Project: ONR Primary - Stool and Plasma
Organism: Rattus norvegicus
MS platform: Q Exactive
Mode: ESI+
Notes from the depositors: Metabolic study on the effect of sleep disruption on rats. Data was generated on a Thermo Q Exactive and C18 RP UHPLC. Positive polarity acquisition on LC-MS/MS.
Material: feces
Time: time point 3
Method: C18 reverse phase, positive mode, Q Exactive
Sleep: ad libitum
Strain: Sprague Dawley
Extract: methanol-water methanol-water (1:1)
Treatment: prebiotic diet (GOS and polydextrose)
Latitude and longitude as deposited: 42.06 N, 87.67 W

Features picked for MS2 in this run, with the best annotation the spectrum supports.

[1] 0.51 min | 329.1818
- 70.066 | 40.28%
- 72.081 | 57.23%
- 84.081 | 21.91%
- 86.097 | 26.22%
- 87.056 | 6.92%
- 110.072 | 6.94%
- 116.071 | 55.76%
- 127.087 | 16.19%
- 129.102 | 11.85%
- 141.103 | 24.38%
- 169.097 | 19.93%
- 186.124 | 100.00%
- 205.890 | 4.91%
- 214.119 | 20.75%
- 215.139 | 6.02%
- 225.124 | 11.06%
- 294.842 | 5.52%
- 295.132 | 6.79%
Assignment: Likely formula C14H24N4O5 ([M+H]+, ion C14H25N4O5+).
Candidates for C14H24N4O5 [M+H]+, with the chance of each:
- Asn-Val-Pro, CC(C)C(NC(=O)C(N)CC(N)=O)C(=O)N1CCCC1C(=O)O, p=0.48
- none of these, p=0.52
Annotated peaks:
- 225.124 C11H17N2O3+ (loss of C3H8N2O2)
- 215.139 C10H19N2O3+ (loss of C4H6N2O2)
- 214.119 C9H16N3O3+ (loss of C5H9NO2)
- 186.124 C8H16N3O2+ (loss of C6H9NO3)
- 169.097 C8H13N2O2+ (loss of C6H12N2O3)
- 141.103 C7H13N2O+ (loss of C7H12N2O4)
- 129.102 C6H13N2O+
- 127.087 C6H11N2O+
- 116.071 C5H10NO2+
- 110.072 C5H8N3+
- 87.056 C3H7N2O+
- 86.097 C5H12N+
- 84.081 C5H10N+
- 72.081 C4H10N+
- 70.066 C4H8N+

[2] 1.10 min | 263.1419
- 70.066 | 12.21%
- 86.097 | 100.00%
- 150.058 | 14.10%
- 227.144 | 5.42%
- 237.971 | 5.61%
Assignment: Likely formula C11H22N2O3S ([M+H]+, ion C11H23N2O3S+). Class: Carboxylic acids and derivatives.
Annotated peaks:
- 150.058 C5H12NO2S+ (loss of C6H11NO)
- 86.097 C5H12N+ (loss of C6H11NO3S)
- 70.066 C4H8N+ (loss of C7H15NO3S)

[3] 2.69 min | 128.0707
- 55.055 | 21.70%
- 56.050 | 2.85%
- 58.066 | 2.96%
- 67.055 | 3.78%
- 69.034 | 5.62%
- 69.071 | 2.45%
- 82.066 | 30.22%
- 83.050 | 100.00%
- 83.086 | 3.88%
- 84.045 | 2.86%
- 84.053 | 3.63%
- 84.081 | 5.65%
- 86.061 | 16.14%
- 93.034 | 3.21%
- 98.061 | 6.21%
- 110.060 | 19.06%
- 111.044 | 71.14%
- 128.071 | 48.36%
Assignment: Ion formula C6H10NO2+; adduct and structure open.
Annotated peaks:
- 128.071 precursor
- 111.044 C6H7O2+ (loss of NH3)
- 110.060 C6H8NO+ (loss of H2O)
- 98.061 C5H8NO+ (loss of CH2O)
- 86.061 C4H8NO+ (loss of C2H2O)
- 84.081 C5H10N+ (loss of CO2)
- 83.050 C5H7O+ (loss of CH3NO)
- 82.066 C5H8N+ (loss of CH2O2)
- 69.034 C4H5O+ (loss of C2H5NO)
- 55.055 C4H7+ (loss of C2H3NO2)

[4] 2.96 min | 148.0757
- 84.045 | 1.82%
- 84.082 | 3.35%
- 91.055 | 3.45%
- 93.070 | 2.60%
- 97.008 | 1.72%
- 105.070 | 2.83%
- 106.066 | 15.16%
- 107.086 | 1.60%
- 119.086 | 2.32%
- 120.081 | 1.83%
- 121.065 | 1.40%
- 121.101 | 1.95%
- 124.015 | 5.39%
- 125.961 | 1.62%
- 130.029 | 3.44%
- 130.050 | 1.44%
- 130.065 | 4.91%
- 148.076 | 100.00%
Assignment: Ion formula C9H10NO+; adduct and structure open.
Candidates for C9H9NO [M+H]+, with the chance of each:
- O=C1CCc2ccccc2N1, p=0.38
- 2,3-dihydro-1H-quinolin-4-one, O=C1CCNc2ccccc21, p=0.05
- none of these, p=0.57
Annotated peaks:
- 148.076 precursor
- 130.065 C9H8N+ (loss of H2O)
- 121.065 C8H9O+ (loss of HCN)
- 120.081 C8H10N+ (loss of CO)
- 106.066 C7H8N+ (loss of C2H2O)
- 105.070 C8H9+ (loss of HNCO)
- 93.070 C7H9+ (loss of C2HNO)
- 91.055 C7H7+ (loss of C2H3NO)
- 84.045 C4H6NO+ (loss of C5H4)

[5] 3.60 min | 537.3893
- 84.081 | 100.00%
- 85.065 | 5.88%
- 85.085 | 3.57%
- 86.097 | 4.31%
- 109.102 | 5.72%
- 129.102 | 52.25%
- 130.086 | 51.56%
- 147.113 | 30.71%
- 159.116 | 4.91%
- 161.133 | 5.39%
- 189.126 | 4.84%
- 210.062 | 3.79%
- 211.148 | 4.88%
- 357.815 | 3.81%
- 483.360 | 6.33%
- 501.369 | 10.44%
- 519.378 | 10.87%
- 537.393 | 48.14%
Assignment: Likely formula C30H52N2O6 ([M+H]+, ion C30H53N2O6+).
Candidates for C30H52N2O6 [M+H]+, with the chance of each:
- Lys-bMCA, CC(CCC(=O)NC(CCCCN)C(=O)O)C1CCC2C3C(O)C(O)C4CC(O)CCC4(C)C3CCC12C (in silico), p=0.07
- Lys-CA, CC(CCC(=O)NC(CCCCN)C(=O)O)C1CCC2C3C(O)CC4CC(O)CCC4(C)C3CC(O)C12C, p=0.05
- none of these, p=0.88
Annotated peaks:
- 537.393 precursor
- 501.369 C30H49N2O4+ (loss of 2 H2O)
- 483.360 C30H47N2O3+ (loss of 3 H2O)
- 211.148 C16H19+
- 161.133 C12H17+
- 159.116 C12H15+
- 147.113 C6H15N2O2+
- 130.086 C6H12NO2+
- 129.102 C6H13N2O+
- 109.102 C8H13+
- 86.097 C5H12N+
- 85.065 C5H9O+
- 84.081 C5H10N+

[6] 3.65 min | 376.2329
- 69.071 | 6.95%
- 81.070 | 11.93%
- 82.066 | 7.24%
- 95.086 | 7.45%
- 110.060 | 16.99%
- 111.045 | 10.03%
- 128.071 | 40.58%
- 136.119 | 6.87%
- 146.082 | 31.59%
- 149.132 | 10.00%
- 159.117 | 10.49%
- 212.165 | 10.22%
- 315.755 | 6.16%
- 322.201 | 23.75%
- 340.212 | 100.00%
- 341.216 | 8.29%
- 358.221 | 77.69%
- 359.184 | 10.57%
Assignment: Likely formula C18H33NO7 ([M+H]+, ion C18H34NO7+).
Annotated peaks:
- 340.212 C18H30NO5+ (loss of 2 H2O)
- 322.201 C18H28NO4+ (loss of 3 H2O)
- 212.165 C12H22NO2+ (loss of C6H12O5)
- 159.117 C12H15+
- 149.132 C11H17+
- 146.082 C6H12NO3+
- 128.071 C6H10NO2+
- 111.045 C6H7O2+
- 110.060 C6H8NO+
- 95.086 C7H11+
- 82.066 C5H8N+
- 81.070 C6H9+
- 69.071 C5H9+

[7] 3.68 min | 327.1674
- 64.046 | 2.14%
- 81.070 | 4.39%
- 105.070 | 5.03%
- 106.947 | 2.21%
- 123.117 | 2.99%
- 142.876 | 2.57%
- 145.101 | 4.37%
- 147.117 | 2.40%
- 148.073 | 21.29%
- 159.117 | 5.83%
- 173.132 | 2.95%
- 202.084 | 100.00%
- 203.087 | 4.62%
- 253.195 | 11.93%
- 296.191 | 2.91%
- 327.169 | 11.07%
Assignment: Ion formula C17H24N2NaO3+; adduct and structure open. This ion alone may not settle the call.
Annotated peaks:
- 327.169 precursor
- 202.084 C10H13NNaO2+ (loss of C7H11NO)
- 159.117 C12H15+ (loss of C5H9N2NaO3)
- 148.073 C7H11NNaO+ (loss of C10H13NO2)
- 145.101 C11H13+ (loss of C6H11N2NaO3)
- 105.070 C8H9+
- 81.070 C6H9+

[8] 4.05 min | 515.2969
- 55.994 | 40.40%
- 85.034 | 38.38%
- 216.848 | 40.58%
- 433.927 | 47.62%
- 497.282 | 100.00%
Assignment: No confident match or formula.

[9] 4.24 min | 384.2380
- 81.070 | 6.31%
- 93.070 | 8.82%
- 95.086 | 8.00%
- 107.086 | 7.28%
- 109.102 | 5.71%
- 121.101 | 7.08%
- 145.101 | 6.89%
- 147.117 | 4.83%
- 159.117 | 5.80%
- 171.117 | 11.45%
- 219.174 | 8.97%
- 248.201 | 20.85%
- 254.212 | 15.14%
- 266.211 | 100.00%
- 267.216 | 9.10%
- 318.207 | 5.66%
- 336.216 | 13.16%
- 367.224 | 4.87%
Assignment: Best ion formula, uncertain: C20H34NO6+.
Annotated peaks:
- 318.207 C19H28NO3+ (loss of CH6O3)
- 266.211 C16H28NO2+ (loss of C4H6O4)
- 254.212 C15H28NO2+ (loss of C5H6O4)
- 248.201 C16H26NO+ (loss of C4H8O5)
- 219.174 C15H23O+ (loss of C5H11NO5)
- 171.117 C13H15+
- 159.117 C12H15+
- 147.117 C11H15+
- 145.101 C11H13+
- 121.101 C9H13+
- 109.102 C8H13+
- 107.086 C8H11+
- 95.086 C7H11+
- 93.070 C7H9+
- 81.070 C6H9+

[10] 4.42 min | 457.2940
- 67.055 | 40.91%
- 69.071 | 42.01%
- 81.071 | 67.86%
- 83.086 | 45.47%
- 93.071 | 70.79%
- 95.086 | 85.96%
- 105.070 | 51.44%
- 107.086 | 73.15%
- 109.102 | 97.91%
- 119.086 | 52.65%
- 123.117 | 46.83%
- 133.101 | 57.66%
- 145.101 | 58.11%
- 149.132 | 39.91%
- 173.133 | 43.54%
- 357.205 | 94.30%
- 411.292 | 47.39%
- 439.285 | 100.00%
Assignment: Ion formula C28H41O5+; adduct and structure open.
Annotated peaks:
- 439.285 C28H39O4+ (loss of H2O)
- 173.133 C13H17+
- 149.132 C11H17+
- 145.101 C11H13+
- 133.101 C10H13+
- 123.117 C9H15+
- 119.086 C9H11+
- 109.102 C8H13+
- 107.086 C8H11+
- 105.070 C8H9+
- 95.086 C7H11+
- 93.071 C7H9+
- 83.086 C6H11+
- 81.071 C6H9+
- 69.071 C5H9+
- 67.055 C5H7+

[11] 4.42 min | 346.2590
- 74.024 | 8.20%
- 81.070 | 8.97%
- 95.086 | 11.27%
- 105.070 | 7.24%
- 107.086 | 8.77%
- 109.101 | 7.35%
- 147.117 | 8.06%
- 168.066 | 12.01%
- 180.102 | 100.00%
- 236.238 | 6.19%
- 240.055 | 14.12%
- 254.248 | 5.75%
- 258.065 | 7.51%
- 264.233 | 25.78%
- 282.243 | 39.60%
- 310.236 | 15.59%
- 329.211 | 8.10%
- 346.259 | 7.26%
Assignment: Likely formula C18H35NO5 ([M+H]+, ion C18H36NO5+).
Candidates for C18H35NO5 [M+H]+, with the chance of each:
- NC(C(=O)O)C(O)CCCCCCCCCCCCCCC(=O)O (in silico), p=0.12
- NC(C(=O)O)C(O)CCCCCCCC(=O)CCCCCCCO (in silico), p=0.08
- none of these, p=0.80
Annotated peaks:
- 346.259 precursor
- 282.243 C17H32NO2+ (loss of CH2O2 + H2O)
- 264.233 C17H30NO+ (loss of CH6O4)
- 254.248 C16H32NO+ (loss of C2H4O4)
- 236.238 C16H30N+ (loss of C2H6O5)
- 180.102 C10H14NO2+ (loss of C8H22O3)
- 168.066 C8H10NO3+ (loss of C10H26O2)
- 147.117 C11H15+ (loss of C7H21NO5)
- 109.101 C8H13+
- 107.086 C8H11+
- 105.070 C8H9+
- 95.086 C7H11+
- 81.070 C6H9+
- 74.024 C2H4NO2+

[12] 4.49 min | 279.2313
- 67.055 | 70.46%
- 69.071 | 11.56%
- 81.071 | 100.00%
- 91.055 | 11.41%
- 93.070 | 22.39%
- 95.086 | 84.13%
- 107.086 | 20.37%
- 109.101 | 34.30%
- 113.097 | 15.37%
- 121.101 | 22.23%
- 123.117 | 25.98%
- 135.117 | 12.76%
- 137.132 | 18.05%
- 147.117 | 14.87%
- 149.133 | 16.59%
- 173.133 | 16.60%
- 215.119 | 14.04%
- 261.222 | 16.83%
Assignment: Lipid FA 18:2;O (C18H32O3, [M+H-H2O]+), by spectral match.
Annotated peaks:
- 261.222 C18H29O+ (loss of H2O)
- 149.133 C11H17+ (loss of C7H14O2)
- 147.117 C11H15+ (loss of C7H16O2)
- 137.132 C10H17+ (loss of C8H14O2)
- 135.117 C10H15+ (loss of C8H16O2)
- 123.117 C9H15+ (loss of C9H16O2)
- 121.101 C9H13+ (loss of C9H18O2)
- 113.097 C7H13O+ (loss of C11H18O)
- 109.101 C8H13+ (loss of C10H18O2)
- 107.086 C8H11+ (loss of C10H20O2)
- 95.086 C7H11+ (loss of C11H20O2)
- 93.070 C7H9+ (loss of C11H22O2)
- 91.055 C7H7+ (loss of C11H24O2)
- 81.071 C6H9+ (loss of C12H22O2)
- 69.071 C5H9+
- 67.055 C5H7+

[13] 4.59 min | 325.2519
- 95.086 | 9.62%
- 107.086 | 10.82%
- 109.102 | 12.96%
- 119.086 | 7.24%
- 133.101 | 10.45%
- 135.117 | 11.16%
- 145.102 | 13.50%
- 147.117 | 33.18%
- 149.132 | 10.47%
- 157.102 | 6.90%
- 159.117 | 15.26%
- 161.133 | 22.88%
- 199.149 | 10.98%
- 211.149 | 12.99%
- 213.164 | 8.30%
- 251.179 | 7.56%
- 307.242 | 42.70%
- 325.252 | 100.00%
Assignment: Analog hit: Lithocholic acid | CC(CCC(=O)O)C1CCC2C3CCC4CC(O)CCC4(C)C3CCC12C | [M+H-2H2O]+ | delta -16.0313 | -CH4. Ion formula C23H33O+. The scaffold is a hypothesis.
Annotated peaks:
- 325.252 precursor
- 307.242 C23H31+ (loss of H2O)
- 213.164 C16H21+ (loss of C7H12O)
- 211.149 C16H19+ (loss of C7H14O)
- 199.149 C15H19+ (loss of C8H14O)
- 161.133 C12H17+ (loss of C11H16O)
- 159.117 C12H15+ (loss of C11H18O)
- 157.102 C12H13+ (loss of C11H20O)
- 149.132 C11H17+ (loss of C12H16O)
- 147.117 C11H15+ (loss of C12H18O)
- 145.102 C11H13+ (loss of C12H20O)
- 135.117 C10H15+ (loss of C13H18O)
- 133.101 C10H13+ (loss of C13H20O)
- 119.086 C9H11+
- 109.102 C8H13+
- 107.086 C8H11+
- 95.086 C7H11+

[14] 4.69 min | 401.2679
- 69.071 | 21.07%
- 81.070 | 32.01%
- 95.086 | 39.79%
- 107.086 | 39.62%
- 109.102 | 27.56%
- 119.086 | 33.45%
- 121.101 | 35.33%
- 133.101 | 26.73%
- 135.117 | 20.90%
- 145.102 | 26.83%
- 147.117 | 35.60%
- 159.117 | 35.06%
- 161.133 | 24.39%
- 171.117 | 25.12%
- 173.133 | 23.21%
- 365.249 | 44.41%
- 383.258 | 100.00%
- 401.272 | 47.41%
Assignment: Level 3: related to the [M+H]+ ion of Bufalin, CC12CCC(O)CC1CCC1C2CCC2(C)C(c3ccc(=O)oc3)CCC12O, with +CH2 (+14.0157 Da). That gives C25H36O4 ([M+H]+). The formula is firmer than the structure.
Annotated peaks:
- 401.272 precursor
- 383.258 C25H35O3+ (loss of H2O)
- 365.249 C25H33O2+ (loss of 2 H2O)
- 173.133 C13H17+
- 171.117 C13H15+
- 161.133 C12H17+
- 159.117 C12H15+
- 147.117 C11H15+
- 145.102 C11H13+
- 135.117 C10H15+
- 133.101 C10H13+
- 121.101 C9H13+
- 119.086 C9H11+
- 109.102 C8H13+
- 107.086 C8H11+
- 95.086 C7H11+
- 81.070 C6H9+

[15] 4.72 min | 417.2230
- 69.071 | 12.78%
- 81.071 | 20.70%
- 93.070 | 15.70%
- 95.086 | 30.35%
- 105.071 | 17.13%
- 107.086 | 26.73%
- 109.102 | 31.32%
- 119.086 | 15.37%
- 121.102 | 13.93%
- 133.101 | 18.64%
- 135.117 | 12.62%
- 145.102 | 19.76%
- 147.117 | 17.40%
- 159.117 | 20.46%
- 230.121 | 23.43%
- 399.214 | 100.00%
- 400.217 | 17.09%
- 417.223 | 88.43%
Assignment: Level 4: C19H32N2O8 | [M+H]+.
Annotated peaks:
- 417.223 precursor
- 399.214 C19H31N2O7+ (loss of H2O)
- 159.117 C12H15+
- 147.117 C11H15+
- 145.102 C11H13+
- 135.117 C10H15+
- 133.101 C10H13+
- 121.102 C9H13+
- 119.086 C9H11+
- 109.102 C8H13+
- 107.086 C8H11+
- 105.071 C8H9+
- 95.086 C7H11+
- 93.070 C7H9+
- 81.071 C6H9+
- 69.071 C5H9+

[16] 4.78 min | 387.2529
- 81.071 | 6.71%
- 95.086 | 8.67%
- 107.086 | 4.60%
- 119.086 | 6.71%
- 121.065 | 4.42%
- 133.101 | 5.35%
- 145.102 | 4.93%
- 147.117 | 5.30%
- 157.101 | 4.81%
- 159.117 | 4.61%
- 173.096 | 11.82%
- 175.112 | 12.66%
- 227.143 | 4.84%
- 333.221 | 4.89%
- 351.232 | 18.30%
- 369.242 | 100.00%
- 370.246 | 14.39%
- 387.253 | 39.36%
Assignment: Level 3: related to the [M+H-2H2O]+ ion of 3a,4b,7a-trihydroxy-5b-cholanoic acid, CC(CCC(=O)O)C1CCC2C3C(O)CC4C(O)C(O)CCC4(C)C3CCC12C, with +O -H2 (+13.9793 Da). That gives C24H35O4+. The scaffold is a hypothesis.
Annotated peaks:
- 387.253 precursor
- 369.242 C24H33O3+ (loss of H2O)
- 351.232 C24H31O2+ (loss of 2 H2O)
- 333.221 C24H29O+ (loss of 3 H2O)
- 227.143 C16H19O+ (loss of C8H16O3)
- 175.112 C12H15O+
- 173.096 C12H13O+
- 159.117 C12H15+
- 157.101 C12H13+
- 147.117 C11H15+
- 145.102 C11H13+
- 133.101 C10H13+
- 121.065 C8H9O+
- 119.086 C9H11+
- 107.086 C8H11+
- 95.086 C7H11+

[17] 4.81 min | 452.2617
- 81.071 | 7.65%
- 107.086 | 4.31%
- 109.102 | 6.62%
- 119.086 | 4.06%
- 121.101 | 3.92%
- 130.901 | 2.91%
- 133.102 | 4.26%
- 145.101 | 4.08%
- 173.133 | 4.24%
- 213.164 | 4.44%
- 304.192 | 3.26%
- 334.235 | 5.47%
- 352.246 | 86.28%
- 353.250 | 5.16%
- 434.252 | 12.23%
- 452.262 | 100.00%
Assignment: C22H39NNaO7+ fits the precursor and fragments; [M+Na]+ of C22H39NO7. Structure not assigned.
Annotated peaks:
- 452.262 precursor
- 434.252 C22H37NNaO6+ (loss of H2O)
- 352.246 C18H35NNaO4+ (loss of C4H4O3)
- 334.235 C18H33NNaO3+ (loss of C4H6O4)
- 213.164 C16H21+
- 173.133 C13H17+
- 145.101 C11H13+
- 133.102 C10H13+
- 121.101 C9H13+
- 119.086 C9H11+
- 109.102 C8H13+
- 107.086 C8H11+
- 81.071 C6H9+

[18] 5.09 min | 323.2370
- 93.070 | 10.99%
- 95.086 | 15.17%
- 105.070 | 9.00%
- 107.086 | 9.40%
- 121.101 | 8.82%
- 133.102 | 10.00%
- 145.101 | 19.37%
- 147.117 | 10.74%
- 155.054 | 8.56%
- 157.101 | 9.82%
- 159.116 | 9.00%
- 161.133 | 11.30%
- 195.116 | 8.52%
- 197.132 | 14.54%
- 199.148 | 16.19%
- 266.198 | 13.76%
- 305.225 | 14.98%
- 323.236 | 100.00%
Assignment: Ion formula C23H31O+; adduct and structure open.
Annotated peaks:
- 323.236 precursor
- 199.148 C15H19+ (loss of C8H12O)
- 197.132 C15H17+ (loss of C8H14O)
- 161.133 C12H17+ (loss of C11H14O)
- 159.116 C12H15+ (loss of C11H16O)
- 157.101 C12H13+ (loss of C11H18O)
- 147.117 C11H15+ (loss of C12H16O)
- 145.101 C11H13+ (loss of C12H18O)
- 133.102 C10H13+ (loss of C13H18O)
- 121.101 C9H13+
- 107.086 C8H11+
- 105.070 C8H9+
- 95.086 C7H11+
- 93.070 C7H9+

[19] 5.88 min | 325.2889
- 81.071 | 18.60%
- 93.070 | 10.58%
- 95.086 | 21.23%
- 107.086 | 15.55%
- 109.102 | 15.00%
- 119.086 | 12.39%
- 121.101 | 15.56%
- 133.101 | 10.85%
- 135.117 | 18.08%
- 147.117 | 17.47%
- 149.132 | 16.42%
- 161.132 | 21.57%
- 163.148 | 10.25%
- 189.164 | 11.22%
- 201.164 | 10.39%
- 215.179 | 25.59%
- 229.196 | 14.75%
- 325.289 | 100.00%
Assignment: Ion formula C24H37+; adduct and structure open.
Candidates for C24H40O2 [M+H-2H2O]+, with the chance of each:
- CC(CCC=O)C1CCC2C3C(O)CC4CCCCC4(C)C3CCC12C, p=0.05
- 5beta-Cholanic acid, CC(CCC(=O)O)C1CCC2C3CCC4CCCCC4(C)C3CCC12C, p=0.04
- CC(CCCO)C1CCC2C3CC=C4CC(O)CCC4(C)C3CCC12C, p=0.03
- none of these, p=0.88
Annotated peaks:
- 325.289 precursor
- 229.196 C17H25+ (loss of C7H12)
- 215.179 C16H23+ (loss of C8H14)
- 201.164 C15H21+ (loss of C9H16)
- 189.164 C14H21+ (loss of C10H16)
- 163.148 C12H19+ (loss of C12H18)
- 161.132 C12H17+ (loss of C12H20)
- 149.132 C11H17+ (loss of C13H20)
- 147.117 C11H15+ (loss of C13H22)
- 135.117 C10H15+ (loss of C14H22)
- 133.101 C10H13+ (loss of C14H24)
- 121.101 C9H13+
- 119.086 C9H11+
- 109.102 C8H13+
- 107.086 C8H11+
- 95.086 C7H11+
- 93.070 C7H9+
- 81.071 C6H9+

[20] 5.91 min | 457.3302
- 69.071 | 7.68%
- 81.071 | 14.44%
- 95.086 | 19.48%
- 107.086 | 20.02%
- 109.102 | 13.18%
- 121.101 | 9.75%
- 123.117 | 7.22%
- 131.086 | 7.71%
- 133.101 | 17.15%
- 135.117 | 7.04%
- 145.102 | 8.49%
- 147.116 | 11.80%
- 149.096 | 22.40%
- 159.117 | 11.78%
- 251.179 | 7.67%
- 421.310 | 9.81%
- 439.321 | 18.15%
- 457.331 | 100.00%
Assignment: Best ion formula, uncertain: C29H45O4+.
Annotated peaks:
- 457.331 precursor
- 439.321 C29H43O3+ (loss of H2O)
- 421.310 C29H41O2+ (loss of 2 H2O)
- 251.179 C19H23+
- 159.117 C12H15+
- 149.096 C10H13O+
- 147.116 C11H15+
- 145.102 C11H13+
- 135.117 C10H15+
- 133.101 C10H13+
- 131.086 C10H11+
- 123.117 C9H15+
- 121.101 C9H13+
- 109.102 C8H13+
- 107.086 C8H11+
- 95.086 C7H11+
- 81.071 C6H9+
- 69.071 C5H9+
